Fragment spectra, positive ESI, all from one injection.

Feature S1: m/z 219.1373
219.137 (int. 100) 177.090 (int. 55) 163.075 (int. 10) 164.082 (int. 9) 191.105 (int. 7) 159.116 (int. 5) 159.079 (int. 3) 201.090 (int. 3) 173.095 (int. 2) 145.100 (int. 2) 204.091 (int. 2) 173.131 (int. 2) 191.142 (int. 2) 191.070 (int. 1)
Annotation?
Composition C14H19O2+; not identified further. Confidence 0.99. RT 6.1 min.
Peaks:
159.079: C11H11O+ loss of C3H8O
159.116: C12H15+ loss of C2H4O2
163.075: C10H11O2+ loss of C4H8
164.082: C10H12O2+•
177.090: C11H13O2+ loss of C3H6
191.105: C12H15O2+ loss of C2H4
219.137: precursor

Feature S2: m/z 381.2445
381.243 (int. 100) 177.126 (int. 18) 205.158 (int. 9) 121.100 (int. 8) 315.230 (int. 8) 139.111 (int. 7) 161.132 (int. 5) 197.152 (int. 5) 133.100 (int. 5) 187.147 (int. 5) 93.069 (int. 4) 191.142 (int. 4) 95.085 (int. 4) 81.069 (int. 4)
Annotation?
Level 4: C22H37O3S+. RT 6.9 min.
Peaks:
81.069: C6H9+
93.069: C7H9+
95.085: C7H11+
121.100: C9H13+
133.100: C10H13+
139.111: C9H15O+
161.132: C12H17+
177.126: C12H17O+
187.147: C14H19+
191.142: C13H19O+
197.152: C12H21O2+
205.158: C14H21O+
315.230: C21H31O2+ loss of CH6OS
381.243: precursor

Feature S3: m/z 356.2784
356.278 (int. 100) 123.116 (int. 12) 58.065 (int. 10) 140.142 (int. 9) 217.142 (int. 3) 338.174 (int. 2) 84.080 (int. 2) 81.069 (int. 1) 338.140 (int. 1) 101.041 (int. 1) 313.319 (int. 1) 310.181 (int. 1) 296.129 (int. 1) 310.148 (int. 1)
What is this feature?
Composition C20H38NO4+; not identified further. Class: Fatty Acyls. Confidence 1.00. RT 6.5 min.
Peaks:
58.065: C3H8N+
81.069: C6H9+
84.080: C5H10N+
123.116: C9H15+
140.142: C9H18N+
217.142: C11H21O4+
356.278: precursor

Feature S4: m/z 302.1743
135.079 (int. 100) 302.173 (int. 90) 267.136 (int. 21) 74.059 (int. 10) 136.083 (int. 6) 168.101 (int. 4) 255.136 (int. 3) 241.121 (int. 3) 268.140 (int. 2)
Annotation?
Composition C18H24NO3+; not identified further. Class: Benzene and substituted derivatives. Confidence 1.00. RT 5.0 min.
Peaks:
74.059: C3H8NO+
135.079: C9H11O+
168.101: C9H14NO2+
267.136: C18H19O2+ loss of H2O + NH3
302.173: precursor

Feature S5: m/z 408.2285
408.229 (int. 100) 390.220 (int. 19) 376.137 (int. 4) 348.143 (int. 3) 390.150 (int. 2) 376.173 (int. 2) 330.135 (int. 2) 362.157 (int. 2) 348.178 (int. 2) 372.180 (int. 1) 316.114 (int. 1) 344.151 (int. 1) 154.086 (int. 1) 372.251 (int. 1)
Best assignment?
Unknown. RT 5.4 min.

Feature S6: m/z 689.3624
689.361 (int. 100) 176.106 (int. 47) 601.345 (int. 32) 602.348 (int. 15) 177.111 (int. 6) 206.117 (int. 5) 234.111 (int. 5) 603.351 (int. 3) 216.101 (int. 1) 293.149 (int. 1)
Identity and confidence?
Not annotated. RT 5.5 min.

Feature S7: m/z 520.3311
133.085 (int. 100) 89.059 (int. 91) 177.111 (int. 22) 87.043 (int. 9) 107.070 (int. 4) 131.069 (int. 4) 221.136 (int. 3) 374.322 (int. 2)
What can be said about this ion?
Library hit: undecaethylene glycol; C22H46O12; [M+NH4]+; OCCOCCOCCOCCOCCOCCOCCOCCOCCOCCOCCO. Class: Organic oxygen compounds > Organooxygen compounds. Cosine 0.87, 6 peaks. RT 3.8 min.
Peaks:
87.043: C4H7O2+
89.059: C4H9O2+ from *CCOCCO
131.069: C6H11O3+
133.085: C6H13O3+ from *CCOCCOCCO
177.111: C8H17O4+ from *CCOCCOCCOCCO
221.136: C10H21O5+ from *CCOCCOCCOCCOCCO

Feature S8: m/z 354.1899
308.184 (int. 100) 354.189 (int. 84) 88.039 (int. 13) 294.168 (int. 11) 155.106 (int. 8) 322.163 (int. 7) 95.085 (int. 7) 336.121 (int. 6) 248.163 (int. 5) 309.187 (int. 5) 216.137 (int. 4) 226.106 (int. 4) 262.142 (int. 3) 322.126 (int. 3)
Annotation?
Ion C18H28NO6+, likely [M+H]+ of C18H27NO6; structure open. Class: Carboxylic acids and derivatives. Confidence 0.94. RT 4.6 min.
Peaks:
88.039: C3H6NO2+
95.085: C7H11+
155.106: C9H15O2+
216.137: C14H18NO+
226.106: C11H16NO4+
248.163: C15H22NO2+
294.168: C16H24NO4+ loss of C2H4O2
308.184: C17H26NO4+ loss of CH2O2
322.163: C17H24NO5+ loss of CH4O
354.189: precursor

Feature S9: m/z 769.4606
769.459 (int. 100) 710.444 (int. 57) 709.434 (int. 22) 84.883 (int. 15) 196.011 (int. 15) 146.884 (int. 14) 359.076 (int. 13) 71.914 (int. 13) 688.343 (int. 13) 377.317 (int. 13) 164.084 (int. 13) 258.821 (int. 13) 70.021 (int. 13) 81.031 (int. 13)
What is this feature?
Not annotated. RT 7.6 min.

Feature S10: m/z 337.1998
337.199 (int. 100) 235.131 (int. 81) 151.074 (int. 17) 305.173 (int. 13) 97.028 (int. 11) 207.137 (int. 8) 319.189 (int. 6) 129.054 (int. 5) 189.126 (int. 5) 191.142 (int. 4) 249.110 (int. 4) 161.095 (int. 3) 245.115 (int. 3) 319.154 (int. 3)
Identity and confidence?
Composition C19H29O5+; not identified further. Confidence 1.00. RT 6.5 min.
Peaks:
97.028: C5H5O2+
129.054: C6H9O3+
151.074: C9H11O2+
189.126: C13H17O+
191.142: C13H19O+
207.137: C13H19O2+
235.131: C14H19O3+
249.110: C14H17O4+ loss of C5H12O
305.173: C18H25O4+ loss of CH4O
337.199: precursor

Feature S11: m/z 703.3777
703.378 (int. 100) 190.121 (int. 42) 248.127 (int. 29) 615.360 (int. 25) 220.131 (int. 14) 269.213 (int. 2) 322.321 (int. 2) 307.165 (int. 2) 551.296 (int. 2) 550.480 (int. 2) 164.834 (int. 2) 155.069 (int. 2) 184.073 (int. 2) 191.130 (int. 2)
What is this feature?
Unassigned. RT 5.7 min.

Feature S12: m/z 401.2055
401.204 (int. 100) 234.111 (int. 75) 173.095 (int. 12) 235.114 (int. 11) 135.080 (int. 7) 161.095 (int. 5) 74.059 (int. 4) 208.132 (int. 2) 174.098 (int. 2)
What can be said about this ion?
Ion C22H29N2O5+, likely [M+H]+ of C22H28N2O5; structure open. Confidence 0.87. RT 5.2 min.
Peaks:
74.059: C3H8NO+
135.080: C9H11O+
161.095: C11H13O+
173.095: C12H13O+
234.111: C13H16NO3+
401.204: precursor
Ranked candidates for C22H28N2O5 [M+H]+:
CC(Cc1ccc(OCC2CNC(=O)O2)cc1)NCC(O)COc1ccccc1 (in silico) (0.20)
not listed (0.80)

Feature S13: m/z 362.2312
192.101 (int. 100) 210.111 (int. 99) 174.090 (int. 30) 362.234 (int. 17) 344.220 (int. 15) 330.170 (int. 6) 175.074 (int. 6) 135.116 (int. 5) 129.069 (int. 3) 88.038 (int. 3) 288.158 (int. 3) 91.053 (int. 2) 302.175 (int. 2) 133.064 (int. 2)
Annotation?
Ion C21H32NO4+, likely [M+H]+ of C21H31NO4; structure open. Confidence 0.72. RT 8.1 min.
Peaks:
135.116: C10H15+
174.090: C11H12NO+
175.074: C11H11O2+
192.101: C11H14NO2+
210.111: C11H16NO3+
344.220: C21H30NO3+ loss of H2O

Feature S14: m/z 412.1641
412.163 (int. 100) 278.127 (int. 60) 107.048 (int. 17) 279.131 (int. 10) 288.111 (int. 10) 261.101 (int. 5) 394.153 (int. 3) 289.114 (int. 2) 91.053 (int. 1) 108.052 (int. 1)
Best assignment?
[M+H]+ of Coelenteramide (C25H21N3O3); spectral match. OC(Cc1ccc(O)cc1)=Nc1ncc(-c2ccc(O)cc2)nc1Cc1ccccc1 Isomers are not excluded. Class: Benzene and substituted derivatives. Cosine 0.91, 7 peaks. RT 6.8 min.
Peaks:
91.053: C7H7+ benzyl/tropylium
107.048: C7H7O+ hydroxybenzyl
261.101: C17H13N2O+ from *c1ncc(-c2ccc(O)cc2)nc1Cc1ccccc1
278.127: C17H16N3O+
288.111: C18H14N3O+
412.163: precursor

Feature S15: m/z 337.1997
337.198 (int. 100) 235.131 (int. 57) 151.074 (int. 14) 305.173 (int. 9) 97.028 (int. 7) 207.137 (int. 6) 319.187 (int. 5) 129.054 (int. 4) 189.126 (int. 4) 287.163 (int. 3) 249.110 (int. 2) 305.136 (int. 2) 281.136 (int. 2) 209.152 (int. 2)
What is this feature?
Composition C19H29O5+; not identified further. Confidence 1.00. RT 6.9 min.
Peaks:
97.028: C5H5O2+
129.054: C6H9O3+
151.074: C9H11O2+
189.126: C13H17O+
207.137: C13H19O2+
235.131: C14H19O3+
249.110: C14H17O4+ loss of C5H12O
287.163: C18H23O3+ loss of CH6O2
305.173: C18H25O4+ loss of CH4O
319.187: C19H27O4+ loss of H2O
337.198: precursor

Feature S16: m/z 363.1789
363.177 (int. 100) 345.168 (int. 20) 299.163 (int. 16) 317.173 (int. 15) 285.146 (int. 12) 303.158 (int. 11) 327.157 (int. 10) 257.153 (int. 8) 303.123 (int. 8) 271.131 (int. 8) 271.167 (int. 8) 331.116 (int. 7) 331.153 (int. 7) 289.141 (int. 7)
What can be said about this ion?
Ion C20H27O6+, likely [M+H]+ of C20H26O6; structure open. Confidence 0.96. RT 6.2 min.
Peaks:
257.153: C17H21O2+
271.131: C17H19O3+ loss of C3H8O3
271.167: C18H23O2+ loss of C2H4O4
285.146: C18H21O3+ loss of C2H6O3
289.141: C17H21O4+ loss of C3H6O2
299.163: C19H23O3+ loss of CH2O2 + H2O
327.157: C20H23O4+ loss of 2 H2O
345.168: C20H25O5+ loss of H2O
363.177: precursor

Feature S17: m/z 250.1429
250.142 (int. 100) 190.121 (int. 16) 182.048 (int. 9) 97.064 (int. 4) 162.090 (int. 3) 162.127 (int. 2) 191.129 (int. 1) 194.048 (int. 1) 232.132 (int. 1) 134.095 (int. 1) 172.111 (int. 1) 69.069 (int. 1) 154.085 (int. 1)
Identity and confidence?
Composition C14H20NO3+; not identified further. Confidence 1.00. RT 6.2 min.
Peaks:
69.069: C5H9+
97.064: C6H9O+
134.095: C9H12N+
162.090: C10H12NO+ loss of C4H8O2
162.127: C11H16N+ loss of C3H4O3
172.111: C12H14N+ loss of C2H6O3
190.121: C12H16NO+ loss of C2H4O2
232.132: C14H18NO2+ loss of H2O
250.142: precursor

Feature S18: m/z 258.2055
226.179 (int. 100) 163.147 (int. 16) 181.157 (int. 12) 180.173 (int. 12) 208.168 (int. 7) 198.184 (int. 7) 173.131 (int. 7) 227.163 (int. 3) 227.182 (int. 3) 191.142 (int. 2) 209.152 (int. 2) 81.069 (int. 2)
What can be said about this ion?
Ion C14H28NO3+, likely [M+H]+ of C14H27NO3; structure open. Class: Fatty Acyls. Confidence 0.98. RT 7.9 min.
Peaks:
163.147: C12H19+ loss of C2H9NO3
173.131: C13H17+ loss of CH11NO3
180.173: C12H22N+ loss of C2H6O3
181.157: C12H21O+ loss of C2H7NO2
198.184: C12H24NO+ loss of C2H4O2
208.168: C13H22NO+ loss of CH6O2
226.179: C13H24NO2+ loss of CH4O
Ranked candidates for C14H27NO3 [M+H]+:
COC(=O)CCCCCCCCCCCC(N)=O (in silico) (0.09)
14-amino-14-oxotetradecanoic acid, NC(=O)CCCCCCCCCCCCC(=O)O (in silico) (0.03)
not listed (0.88)

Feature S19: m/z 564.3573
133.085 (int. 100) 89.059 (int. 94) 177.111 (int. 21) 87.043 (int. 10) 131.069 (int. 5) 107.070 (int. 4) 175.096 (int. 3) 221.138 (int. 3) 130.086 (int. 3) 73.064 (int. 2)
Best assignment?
Level 3: C24H50O13 | [M+NH4]+ | dodecaethylene glycol or isomer | C(COCCOCCO)OCCOCCOCCOCCOCCOCCOCCOCCOCCO. Compound class: Organic oxygen compounds > Organooxygen compounds. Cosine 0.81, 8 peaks. RT 4.0 min.
Peaks:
73.064: C4H9O+
87.043: C4H7O2+
89.059: C4H9O2+
131.069: C6H11O3+
133.085: C6H13O3+
175.096: C8H15O4+
177.111: C8H17O4+

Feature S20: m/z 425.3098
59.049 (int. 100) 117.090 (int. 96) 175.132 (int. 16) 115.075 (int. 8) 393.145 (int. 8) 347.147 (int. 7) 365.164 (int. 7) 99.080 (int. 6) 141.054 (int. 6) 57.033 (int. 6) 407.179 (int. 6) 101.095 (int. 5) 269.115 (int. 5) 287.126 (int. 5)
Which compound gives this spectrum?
Formula C21H44O8, ion [M+H]+. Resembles PPG (7) (CC(O)COC(C)COC(C)COC(C)COC(C)COC(C)COC(C)CO) but not peak for peak; possibly an isomer. Compound class: Organic oxygen compounds > Organooxygen compounds. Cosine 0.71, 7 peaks. RT 6.5 min.
Peaks:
57.033: C3H5O+
59.049: C3H7O+
99.080: C6H11O+
115.075: C6H11O2+
117.090: C6H13O2+
175.132: C9H19O3+

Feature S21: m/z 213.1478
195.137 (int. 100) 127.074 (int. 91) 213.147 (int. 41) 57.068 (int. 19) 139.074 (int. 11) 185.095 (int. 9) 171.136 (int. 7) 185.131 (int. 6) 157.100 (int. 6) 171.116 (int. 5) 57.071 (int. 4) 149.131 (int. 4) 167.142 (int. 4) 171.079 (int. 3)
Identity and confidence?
Composition C12H21O3+; not identified further. Confidence 1.00. RT 7.6 min.
Peaks:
57.068: C4H9+
127.074: C7H11O2+ loss of C5H10O
139.074: C8H11O2+ loss of C4H10O
171.136: C10H19O2+ loss of C2H2O
195.137: C12H19O2+ loss of H2O
213.147: precursor

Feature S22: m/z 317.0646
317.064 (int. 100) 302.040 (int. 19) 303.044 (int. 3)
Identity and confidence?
Composition C16H13O7+; not identified further. Class: Flavonoids. Confidence 1.00. RT 5.6 min.
Peaks:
302.040: C15H10O7+•
317.064: precursor

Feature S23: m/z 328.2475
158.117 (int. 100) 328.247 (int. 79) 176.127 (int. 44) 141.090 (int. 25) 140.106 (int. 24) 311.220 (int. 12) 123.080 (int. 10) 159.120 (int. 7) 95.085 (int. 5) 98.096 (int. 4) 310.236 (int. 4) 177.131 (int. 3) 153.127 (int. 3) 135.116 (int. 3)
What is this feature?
[M+H]+ of C18H33NO4; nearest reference CC(C)CC1NC(=O)CCCCCCCC(C)OC(=O)CC1O, or a close isomer. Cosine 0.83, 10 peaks. RT 6.6 min.
Peaks:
123.080: C8H11O+
135.116: C10H15+
140.106: C8H14NO+
158.117: C8H16NO2+
176.127: C8H18NO3+
310.236: C18H32NO3+ loss of H2O
328.247: precursor

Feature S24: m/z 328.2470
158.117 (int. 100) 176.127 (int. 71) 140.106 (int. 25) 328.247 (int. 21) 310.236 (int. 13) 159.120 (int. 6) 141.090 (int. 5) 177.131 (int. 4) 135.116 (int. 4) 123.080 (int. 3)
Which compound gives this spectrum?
Level 2: C18H33NO4 | [M+H]+ | CC(C)CC1NC(=O)CCCCCCCC(C)OC(=O)CC1O. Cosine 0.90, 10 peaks. RT 7.9 min.
Peaks:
123.080: C8H11O+
135.116: C10H15+
140.106: C8H14NO+
158.117: C8H16NO2+
176.127: C8H18NO3+
310.236: C18H32NO3+ loss of H2O
328.247: precursor

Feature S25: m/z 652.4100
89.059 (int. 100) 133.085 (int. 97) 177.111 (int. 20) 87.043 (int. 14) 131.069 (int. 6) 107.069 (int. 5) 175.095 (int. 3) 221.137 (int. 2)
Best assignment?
Formula C28H58O15, ion [M+NH4]+. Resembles HO-PEG14-OH (OCCOCCOCCOCCOCCOCCOCCOCCOCCOCCOCCOCCOCCOCCO) but not peak for peak; possibly an isomer. RT 4.3 min.
Peaks:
87.043: C4H7O2+
89.059: C4H9O2+
131.069: C6H11O3+
133.085: C6H13O3+
175.095: C8H15O4+
177.111: C8H17O4+
221.137: C10H21O5+

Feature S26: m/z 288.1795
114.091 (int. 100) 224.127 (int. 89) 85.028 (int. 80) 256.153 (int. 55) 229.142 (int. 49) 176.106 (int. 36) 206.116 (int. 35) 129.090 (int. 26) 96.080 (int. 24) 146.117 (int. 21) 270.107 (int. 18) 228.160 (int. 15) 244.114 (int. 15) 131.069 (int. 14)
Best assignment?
Level 3: CAR 7:1;O | C14H25NO5 | [M+H]+. RT 5.4 min.
Peaks:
85.028: C4H5O2+
96.080: C6H10N+
114.091: C6H12NO+
129.090: C7H13O2+
131.069: C6H11O3+
146.117: C7H16NO2+
176.106: C11H14NO+
206.116: C12H16NO2+ loss of C2H10O3
224.127: C12H18NO3+ loss of C2H8O2
229.142: C12H21O4+ loss of C2H5NO
256.153: C13H22NO4+ loss of CH4O

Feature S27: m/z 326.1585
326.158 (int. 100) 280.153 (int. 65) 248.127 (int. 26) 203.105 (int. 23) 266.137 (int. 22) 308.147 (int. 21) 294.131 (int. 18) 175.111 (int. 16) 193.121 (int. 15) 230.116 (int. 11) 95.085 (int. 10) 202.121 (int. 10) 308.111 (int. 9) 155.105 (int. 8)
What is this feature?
Ion C16H24NO6+, likely [M+H]+ of C16H23NO6; structure open. Class: Carboxylic acids and derivatives. Confidence 0.97. RT 3.8 min.
Peaks:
95.085: C7H11+
155.105: C9H15O2+
175.111: C12H15O+
193.121: C12H17O2+
202.121: C13H16NO+
203.105: C13H15O2+
230.116: C14H16NO2+ loss of C2H8O4
248.127: C14H18NO3+ loss of C2H6O3
266.137: C14H20NO4+ loss of C2H4O2
280.153: C15H22NO4+ loss of CH2O2
294.131: C15H20NO5+ loss of CH4O
308.147: C16H22NO5+ loss of H2O
326.158: precursor

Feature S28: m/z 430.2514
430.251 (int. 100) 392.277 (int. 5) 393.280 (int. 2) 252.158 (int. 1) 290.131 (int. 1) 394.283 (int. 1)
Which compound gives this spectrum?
Unknown. RT 5.9 min.

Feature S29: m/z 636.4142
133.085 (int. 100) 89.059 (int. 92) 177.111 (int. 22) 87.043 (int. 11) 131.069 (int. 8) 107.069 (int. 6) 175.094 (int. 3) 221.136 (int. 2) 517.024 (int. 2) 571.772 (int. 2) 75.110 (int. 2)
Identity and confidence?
Ion C28H62NO14+, likely [M+NH4]+ of C28H58O14; structure open. Class: Organooxygen compounds. Confidence 0.93. RT 4.2 min.
Peaks:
87.043: C4H7O2+
89.059: C4H9O2+
107.069: C4H11O3+
131.069: C6H11O3+
133.085: C6H13O3+
177.111: C8H17O4+
Ranked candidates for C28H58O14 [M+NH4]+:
CCOCCOCCOCCOCCOCCOCCOCCOCCOCCOCCOCCOCCOCCO (0.19)
OCCOCCOCCOCCOCCOCCOCCCCOCCOCCOCCOCCOCCOCCO (in silico) (0.13)
not listed (0.68)

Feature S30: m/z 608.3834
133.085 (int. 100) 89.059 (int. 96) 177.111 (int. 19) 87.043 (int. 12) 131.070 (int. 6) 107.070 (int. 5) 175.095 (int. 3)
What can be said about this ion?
[M+NH4]+ of C26H54O14: HO-PEG13-OH, OCCOCCOCCOCCOCCOCCOCCOCCOCCOCCOCCOCCOCCO. Class: Organooxygen compounds. Confidence 0.96. RT 4.2 min.
Peaks:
87.043: C4H7O2+
89.059: C4H9O2+ from *CCOCCO
107.070: C4H11O3+ from *OCCOCCO
131.070: C6H11O3+
133.085: C6H13O3+ from *CCOCCOCCO
177.111: C8H17O4+ from *CCOCCOCCOCCO
Ranked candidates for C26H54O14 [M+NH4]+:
HO-PEG13-OH, OCCOCCOCCOCCOCCOCCOCCOCCOCCOCCOCCOCCOCCO (0.96)
not listed (0.04)

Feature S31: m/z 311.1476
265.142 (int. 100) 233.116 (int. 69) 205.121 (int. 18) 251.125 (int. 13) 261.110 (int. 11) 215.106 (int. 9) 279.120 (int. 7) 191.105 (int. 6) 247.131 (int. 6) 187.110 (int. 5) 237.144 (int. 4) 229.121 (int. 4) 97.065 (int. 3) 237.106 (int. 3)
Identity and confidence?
Ion C16H23O6+, likely [M+H]+ of C16H22O6; structure open. Confidence 0.95. RT 5.5 min.
Peaks:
187.110: C13H15O+
191.105: C12H15O2+
205.121: C13H17O2+
215.106: C14H15O2+ loss of C2H8O4
233.116: C14H17O3+ loss of C2H6O3
247.131: C15H19O3+ loss of CH2O2 + H2O
251.125: C14H19O4+ loss of C2H4O2
261.110: C15H17O4+ loss of CH6O2
265.142: C15H21O4+ loss of CH2O2
279.120: C15H19O5+ loss of CH4O

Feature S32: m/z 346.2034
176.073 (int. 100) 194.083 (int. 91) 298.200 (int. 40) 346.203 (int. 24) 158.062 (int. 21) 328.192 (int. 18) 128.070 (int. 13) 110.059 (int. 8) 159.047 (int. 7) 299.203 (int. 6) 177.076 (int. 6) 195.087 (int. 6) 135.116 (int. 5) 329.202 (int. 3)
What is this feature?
Best ion formula, uncertain: C17H32NO4S+. Confidence 0.87. RT 7.1 min.
Peaks:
110.059: C6H8NO+
128.070: C6H10NO2+
135.116: C10H15+
158.062: C7H12NOS+
159.047: C7H11O2S+
176.073: C7H14NO2S+
194.083: C7H16NO3S+
298.200: C16H28NO4+ loss of CH4S
328.192: C17H30NO3S+ loss of H2O
346.203: precursor

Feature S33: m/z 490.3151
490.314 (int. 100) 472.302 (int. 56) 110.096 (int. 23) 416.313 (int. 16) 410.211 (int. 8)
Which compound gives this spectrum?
Composition C28H44NO6+; not identified further. Confidence 0.99. RT 6.0 min.
Peaks:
110.096: C7H12N+
416.313: C26H42NO3+ loss of C2H2O3
472.302: C28H42NO5+ loss of H2O
490.314: precursor
Ranked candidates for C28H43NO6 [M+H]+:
Borrelidin, CC1CC(C)CC(C)C(O)C(C#N)=CC=CCC(C2CCCC2C(=O)O)OC(=O)CC(O)C(C)C1 (0.18)
not listed (0.82)

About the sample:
Source given for the study: environmental samples
MS platform: LTQ Orbitrap Elite
Material: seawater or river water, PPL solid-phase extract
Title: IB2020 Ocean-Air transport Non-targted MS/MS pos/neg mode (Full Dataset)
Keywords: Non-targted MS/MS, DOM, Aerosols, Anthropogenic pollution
